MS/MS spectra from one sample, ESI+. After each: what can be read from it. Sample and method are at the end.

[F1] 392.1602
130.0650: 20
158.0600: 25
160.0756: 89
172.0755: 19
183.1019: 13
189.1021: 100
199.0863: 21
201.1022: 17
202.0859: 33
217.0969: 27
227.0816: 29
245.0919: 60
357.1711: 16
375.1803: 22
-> C22H22N3O4+; most likely C22H21N3O4 as [M+H]+. No structure assigned. (p = 0.98). RT 6.8 min.
Candidates for C22H21N3O4 [M+H]+, with the chance of each: N#CCCOc1ccc(C2OC(c3c[nH]c4ccccc34)C(=O)NC2CO)cc1, p=22%; something else, p=78%
Peaks: 130.0650 C9H8N+; 158.0600 C10H8NO+; 160.0756 C10H10NO+; 172.0755 C11H10NO+; 183.1019 C10H15O3+; 189.1021 C11H13N2O+; 199.0863 C12H11N2O+; 201.1022 C12H13N2O+; 202.0859 C12H12NO2+; 217.0969 C12H13N2O2+; 227.0816 C13H11N2O2+; 245.0919 C13H13N2O3+

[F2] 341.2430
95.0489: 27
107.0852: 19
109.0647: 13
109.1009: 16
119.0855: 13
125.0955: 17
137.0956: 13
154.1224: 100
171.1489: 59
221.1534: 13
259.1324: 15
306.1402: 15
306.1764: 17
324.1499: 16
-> C18H33N2O4+; most likely C18H32N2O4 as [M+H]+. No structure assigned. (p = 0.77). RT 6.3 min.
Peaks: 95.0489 C6H7O+; 107.0852 C8H11+; 109.0647 C7H9O+; 109.1009 C8H13+; 119.0855 C9H11+; 125.0955 C8H13O+; 137.0956 C9H13O+; 154.1224 C9H16NO+; 171.1489 C9H19N2O+; 221.1534 C14H21O2+

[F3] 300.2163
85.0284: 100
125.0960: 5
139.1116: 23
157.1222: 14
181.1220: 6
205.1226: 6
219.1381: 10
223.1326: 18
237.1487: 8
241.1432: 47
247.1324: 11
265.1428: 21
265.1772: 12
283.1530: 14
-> Composition C16H30NO4+; not identified further. Class: Fatty Acyls. (p = 1.00). RT 6.6 min.
Peaks: 85.0284 C4H5O2+; 125.0960 C8H13O+; 139.1116 C9H15O+; 157.1222 C9H17O2+; 181.1220 C11H17O2+; 205.1226 C13H17O2+ (C3H13NO2 lost); 219.1381 C14H19O2+ (C2H11NO2 lost); 223.1326 C13H19O3+ (C3H11NO lost); 237.1487 C14H21O3+ (C2H9NO lost); 241.1432 C13H21O4+ (C3H9N lost)

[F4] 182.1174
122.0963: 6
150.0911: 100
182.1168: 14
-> C10H16NO2+; most likely C10H15NO2 as [M+H]+. No structure assigned. Class: Pyridines and derivatives. (p = 0.94). RT 6.9 min.
Peaks: 122.0963 C8H12N+ (C2H4O2 lost); 150.0911 C9H12NO+ (CH4O lost); 182.1168 C10H16NO2+ precursor

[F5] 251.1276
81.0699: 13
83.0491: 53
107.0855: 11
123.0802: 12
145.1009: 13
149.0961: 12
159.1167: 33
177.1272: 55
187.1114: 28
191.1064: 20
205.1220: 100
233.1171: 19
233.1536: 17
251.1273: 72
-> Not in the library, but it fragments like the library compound (CC(C(=O)O)=C1CCC2(C)CCC(=O)C(C)C2C1=O) offset by -14.0157 = -CH2. Ion C14H19O4+, neutral C14H18O4. The scaffold is a hypothesis. RT 6.8 min.
Peaks: 81.0699 C6H9+; 83.0491 C5H7O+; 107.0855 C8H11+; 123.0802 C8H11O+; 145.1009 C11H13+; 149.0961 C10H13O+; 159.1167 C12H15+ (C2H4O4 lost); 177.1272 C12H17O+ (C2H2O3 lost); 187.1114 C13H15O+ (CH2O2 + H2O lost); 191.1064 C12H15O2+ (C2H4O2 lost); 205.1220 C13H17O2+ (CH2O2 lost); 233.1171 C14H17O3+ (H2O lost); 251.1273 C14H19O4+ precursor

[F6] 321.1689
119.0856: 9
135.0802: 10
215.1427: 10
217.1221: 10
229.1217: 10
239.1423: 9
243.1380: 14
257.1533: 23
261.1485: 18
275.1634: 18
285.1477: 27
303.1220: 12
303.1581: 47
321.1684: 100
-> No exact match. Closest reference: 14-Hydroxy-Parthenolide, C=C1C(=O)OC2C1CCC(CO)=CCCC1(C)OC21 ([M+H]+ 265.1434), shifted by +56.0262 (+C3H4O). That gives C18H24O5 ([M+H]+). The scaffold is a hypothesis. RT 6.0 min.
Peaks: 119.0856 C9H11+; 135.0802 C9H11O+; 215.1427 C15H19O+; 217.1221 C14H17O2+; 229.1217 C15H17O2+ (C3H8O3 lost); 239.1423 C17H19O+ (CH6O4 lost); 243.1380 C16H19O2+ (C2H6O3 lost); 257.1533 C17H21O2+ (CH2O2 + H2O lost); 261.1485 C16H21O3+ (C2H4O2 lost); 275.1634 C17H23O3+ (CH2O2 lost); 285.1477 C18H21O3+ (2 H2O lost); 303.1581 C18H23O4+ (H2O lost); 321.1684 C18H25O5+ precursor

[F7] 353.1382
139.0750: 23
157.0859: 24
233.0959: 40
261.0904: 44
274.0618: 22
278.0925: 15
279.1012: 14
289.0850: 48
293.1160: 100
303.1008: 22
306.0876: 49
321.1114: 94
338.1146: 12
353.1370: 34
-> Composition C21H21O5+; not identified further. (p = 1.00). RT 6.9 min.
Peaks: 139.0750 C8H11O2+; 157.0859 C8H13O3+; 233.0959 C17H13O+; 261.0904 C18H13O2+ (C3H8O3 lost); 274.0618 C18H10O3+•; 278.0925 C18H14O3+•; 279.1012 C18H15O3+ (C3H6O2 lost); 289.0850 C19H13O3+ (C2H8O2 lost); 293.1160 C19H17O3+ (C2H4O2 lost); 303.1008 C20H15O3+ (CH6O2 lost); 306.0876 C19H14O4+•; 321.1114 C20H17O4+ (CH4O lost); 338.1146 C20H18O5+•; 353.1370 C21H21O5+ precursor

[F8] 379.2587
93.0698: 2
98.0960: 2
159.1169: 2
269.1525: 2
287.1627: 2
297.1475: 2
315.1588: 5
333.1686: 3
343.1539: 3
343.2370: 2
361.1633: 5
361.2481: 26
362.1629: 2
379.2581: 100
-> Tentative composition C21H35N2O4+. (p = 0.59). RT 6.4 min.
Peaks: 93.0698 C7H9+; 98.0960 C6H12N+; 159.1169 C12H15+; 269.1525 C18H21O2+; 343.2370 C21H31N2O2+ (2 H2O lost); 361.2481 C21H33N2O3+ (H2O lost); 379.2581 C21H35N2O4+ precursor

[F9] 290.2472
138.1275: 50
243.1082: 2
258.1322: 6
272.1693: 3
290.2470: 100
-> Composition C19H32NO+; not identified further. (p = 0.96). RT 7.2 min.
Peaks: 138.1275 C9H16N+; 290.2470 C19H32NO+ precursor

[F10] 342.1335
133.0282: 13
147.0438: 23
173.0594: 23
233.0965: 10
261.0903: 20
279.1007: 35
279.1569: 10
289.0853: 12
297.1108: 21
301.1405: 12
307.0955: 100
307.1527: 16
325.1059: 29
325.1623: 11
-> Composition C19H20NO5+; not identified further. (p = 0.98). RT 7.2 min.
Peaks: 133.0282 C8H5O2+; 147.0438 C9H7O2+; 173.0594 C11H9O2+; 233.0965 C17H13O+; 261.0903 C18H13O2+ (CH7NO3 lost); 279.1007 C18H15O3+ (CH5NO2 lost); 289.0853 C19H13O3+ (2 H2O + NH3 lost); 297.1108 C18H17O4+ (CH3NO lost); 307.0955 C19H15O4+ (H2O + NH3 lost); 325.1059 C19H17O5+ (NH3 lost)

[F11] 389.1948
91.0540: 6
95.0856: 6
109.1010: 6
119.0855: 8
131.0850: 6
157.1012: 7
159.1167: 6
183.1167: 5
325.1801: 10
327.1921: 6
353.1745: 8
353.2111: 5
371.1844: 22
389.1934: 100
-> Composition C22H29O6+; not identified further. (p = 1.00). RT 7.4 min.
Peaks: 91.0540 C7H7+; 95.0856 C7H11+; 109.1010 C8H13+; 119.0855 C9H11+; 131.0850 C10H11+; 157.1012 C12H13+; 159.1167 C12H15+; 183.1167 C14H15+; 325.1801 C21H25O3+ (CH2O2 + H2O lost); 353.1745 C22H25O4+ (2 H2O lost); 371.1844 C22H27O5+ (H2O lost); 389.1934 C22H29O6+ precursor

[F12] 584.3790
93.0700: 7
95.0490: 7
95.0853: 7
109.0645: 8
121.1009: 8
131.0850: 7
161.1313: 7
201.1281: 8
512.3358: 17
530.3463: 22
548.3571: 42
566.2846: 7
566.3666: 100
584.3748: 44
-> Composition C31H54NO9+; not identified further. (p = 0.99). RT 7.3 min.
Peaks: 93.0700 C7H9+; 95.0490 C6H7O+; 95.0853 C7H11+; 109.0645 C7H9O+; 121.1009 C9H13+; 131.0850 C10H11+; 161.1313 C12H17+; 512.3358 C31H46NO5+ (H8O4 lost); 530.3463 C31H48NO6+ (3 H2O lost); 548.3571 C31H50NO7+ (2 H2O lost); 566.3666 C31H52NO8+ (H2O lost); 584.3748 C31H54NO9+ precursor

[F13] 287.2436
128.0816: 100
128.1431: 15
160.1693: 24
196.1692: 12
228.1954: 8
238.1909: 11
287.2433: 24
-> C14H31N4O2+; most likely C14H30N4O2 as [M+H]+. No structure assigned. (p = 0.95). RT 6.0 min.
Peaks: 128.0816 C5H10N3O+; 128.1431 C8H18N+; 160.1693 C9H22NO+; 196.1692 C12H22NO+ (C2H9N3O lost); 228.1954 C13H26NO2+ (CH5N3 lost); 238.1909 C13H24N3O+ (CH7NO lost); 287.2433 C14H31N4O2+ precursor

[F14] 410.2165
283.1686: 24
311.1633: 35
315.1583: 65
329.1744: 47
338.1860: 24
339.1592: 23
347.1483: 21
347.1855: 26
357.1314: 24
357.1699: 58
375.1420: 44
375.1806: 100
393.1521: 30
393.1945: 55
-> C21H32NO7+; most likely C21H28O7 as [M+NH4]+. No structure assigned. (p = 0.95). RT 6.5 min.
Peaks: 283.1686 C19H23O2+; 311.1633 C20H23O3+ (CH9NO4 lost); 315.1583 C19H23O4+ (C2H9NO3 lost); 329.1744 C20H25O4+ (CH7NO3 lost); 339.1592 C21H23O4+ (H9NO3 lost); 347.1483 C19H23O6+ (C2H9NO lost); 347.1855 C20H27O5+ (CH5NO2 lost); 357.1699 C21H25O5+ (2 H2O + NH3 lost); 375.1806 C21H27O6+ (H2O + NH3 lost)

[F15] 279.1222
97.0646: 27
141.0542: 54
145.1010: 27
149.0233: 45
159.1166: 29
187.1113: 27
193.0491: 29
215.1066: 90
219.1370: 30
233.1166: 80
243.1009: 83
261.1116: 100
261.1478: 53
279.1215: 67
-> Composition C15H19O5+; not identified further. (p = 1.00). RT 6.4 min.
Peaks: 97.0646 C6H9O+; 141.0542 C7H9O3+; 145.1010 C11H13+; 149.0233 C8H5O3+; 159.1166 C12H15+; 187.1113 C13H15O+ (C2H4O4 lost); 193.0491 C10H9O4+ (C5H10O lost); 215.1066 C14H15O2+ (CH2O2 + H2O lost); 233.1166 C14H17O3+ (CH2O2 lost); 243.1009 C15H15O3+ (2 H2O lost); 261.1116 C15H17O4+ (H2O lost); 279.1215 C15H19O5+ precursor

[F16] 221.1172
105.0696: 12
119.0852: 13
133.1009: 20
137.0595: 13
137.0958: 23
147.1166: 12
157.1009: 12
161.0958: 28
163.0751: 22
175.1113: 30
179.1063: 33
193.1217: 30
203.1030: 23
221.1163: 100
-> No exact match. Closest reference: Eremofortin B, CC(C)=C1CC2(C)C(=CC1=O)C1OC1C(O)C2C ([M+H]+ 249.1485), shifted by -28.0313 (-C2H4). That gives C13H16O3 ([M+H]+). The formula is firmer than the structure. RT 6.1 min.
Peaks: 105.0696 C8H9+; 119.0852 C9H11+; 133.1009 C10H13+ (C3H4O3 lost); 137.0595 C8H9O2+ (C5H8O lost); 137.0958 C9H13O+ (C4H4O2 lost); 147.1166 C11H15+ (C2H2O3 lost); 157.1009 C12H13+ (CH2O2 + H2O lost); 161.0958 C11H13O+ (C2H4O2 lost); 163.0751 C10H11O2+ (C3H6O lost); 175.1113 C12H15O+ (CH2O2 lost); 179.1063 C11H15O2+ (C2H2O lost); 193.1217 C12H17O2+ (CO lost); 221.1163 C13H17O3+ precursor

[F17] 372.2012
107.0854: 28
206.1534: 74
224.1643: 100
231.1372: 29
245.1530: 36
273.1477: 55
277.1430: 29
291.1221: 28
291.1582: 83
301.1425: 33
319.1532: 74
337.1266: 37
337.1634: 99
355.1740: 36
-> Composition C18H30NO7+; not identified further. (p = 0.99). RT 6.0 min.
Peaks: 107.0854 C8H11+; 206.1534 C13H20NO+; 224.1643 C13H22NO2+; 231.1372 C15H19O2+; 245.1530 C16H21O2+; 273.1477 C17H21O3+ (CH9NO4 lost); 277.1430 C16H21O4+ (C2H9NO3 lost); 291.1221 C16H19O5+ (C2H11NO2 lost); 291.1582 C17H23O4+ (CH7NO3 lost); 301.1425 C18H21O4+ (H9NO3 lost); 319.1532 C18H23O5+ (2 H2O + NH3 lost); 337.1634 C18H25O6+ (H2O + NH3 lost); 355.1740 C18H27O7+ (NH3 lost)

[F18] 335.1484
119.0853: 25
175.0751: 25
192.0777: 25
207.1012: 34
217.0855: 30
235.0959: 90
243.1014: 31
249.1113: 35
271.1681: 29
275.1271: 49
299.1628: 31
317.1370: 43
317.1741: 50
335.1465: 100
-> Composition C18H23O6+; not identified further. (p = 0.99). RT 7.0 min.
Peaks: 119.0853 C9H11+; 175.0751 C11H11O2+; 192.0777 C11H12O3+•; 207.1012 C12H15O3+; 217.0855 C13H13O3+; 235.0959 C13H15O4+; 243.1014 C15H15O3+ (C3H8O3 lost); 249.1113 C14H17O4+ (C4H6O2 lost); 275.1271 C16H19O4+ (C2H4O2 lost); 317.1370 C18H21O5+ (H2O lost); 335.1465 C18H23O6+ precursor

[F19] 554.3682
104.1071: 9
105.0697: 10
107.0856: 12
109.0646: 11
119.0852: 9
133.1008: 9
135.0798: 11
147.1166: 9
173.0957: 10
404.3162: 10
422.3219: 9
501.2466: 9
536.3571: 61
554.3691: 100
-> Tentative composition C30H52NO8+. (p = 0.84). RT 6.7 min.
Peaks: 104.1071 C5H14NO+; 105.0697 C8H9+; 107.0856 C8H11+; 109.0646 C7H9O+; 119.0852 C9H11+; 133.1008 C10H13+; 135.0798 C9H11O+; 147.1166 C11H15+; 173.0957 C12H13O+; 404.3162 C25H42NO3+; 536.3571 C30H50NO7+ (H2O lost); 554.3691 C30H52NO8+ precursor

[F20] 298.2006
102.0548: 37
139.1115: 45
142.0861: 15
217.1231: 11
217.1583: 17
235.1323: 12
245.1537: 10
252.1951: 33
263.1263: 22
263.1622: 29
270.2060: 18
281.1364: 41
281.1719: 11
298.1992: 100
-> Composition C16H28NO4+; not identified further. (p = 0.99). RT 6.8 min.
Peaks: 102.0548 C4H8NO2+; 139.1115 C9H15O+; 142.0861 C7H12NO2+; 217.1583 C15H21O+ (CH7NO3 lost); 235.1323 C14H19O3+ (C2H9NO lost); 245.1537 C16H21O2+ (2 H2O + NH3 lost); 252.1951 C15H26NO2+ (CH2O2 lost); 270.2060 C15H28NO3+ (CO lost); 298.1992 C16H28NO4+ precursor
